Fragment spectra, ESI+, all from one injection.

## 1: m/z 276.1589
(133.085, 87) | (159.062, 116) | (175.063, 1000) | (176.066, 269) | (188.070, 132) C11H10NO2+ (loss of C5H12O) | (202.082, 144) | (258.150, 288) C16H20NO2+ (loss of H2O) | (273.208, 94) | (274.182, 679) | (276.159, 288) precursor
Composition C16H22NO3+; not identified further. Estimated probability 0.93. RT = 3.8 min

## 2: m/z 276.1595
(159.066, 149) | (160.074, 130) C10H10NO+ | (175.063, 1000) | (176.072, 106) C10H10NO2+ | (178.053, 130) | (188.073, 191) | (202.085, 213) C12H12NO2+ (loss of C4H10O) | (273.207, 153) | (274.179, 670) | (276.162, 202) precursor
Likely formula C16H21NO3 ([M+H]+, ion C16H22NO3+). Likely class: Quinolines and derivatives. Estimated probability 0.93. RT = 3.9 min.
Ranked candidates for C16H21NO3 [M+H]+: 0.10 CCCCCCCc1c(O)c(O)c2ccccc2[n+]1[O-] (in silico) | 0.03 3-hydroxy-2-(7-hydroxyheptyl)-1H-quinolin-4-one, OCCCCCCCc1nc2ccccc2c(O)c1O (in silico) | 0.87 none of these

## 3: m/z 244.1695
(130.066, 28) C9H8N+ | (146.058, 14) | (158.062, 22) | (159.068, 625) | (160.070, 76) | (172.075, 223) C11H10NO+ (loss of C5H12) | (173.080, 27) | (184.074, 33) | (185.080, 21) | (244.170, 1000) precursor
[M+H]+ of C16H21NO: HHQ, CCCCCCCc1cc(=O)c2ccccc2[nH]1. Likely class: Quinolines and derivatives. Estimated probability 0.99. RT = 4.0 min.
Ranked candidates for C16H21NO [M+H]+: 0.99 HHQ, CCCCCCCc1cc(=O)c2ccccc2[nH]1 | 0.01 none of these

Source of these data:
Organism or sample type: Pseudomonas aeruginosa
Mass spectrometer: microTOF LC
Genotype: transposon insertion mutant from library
Extract: ethyl acetate/methanol
Strain: PA14
Project: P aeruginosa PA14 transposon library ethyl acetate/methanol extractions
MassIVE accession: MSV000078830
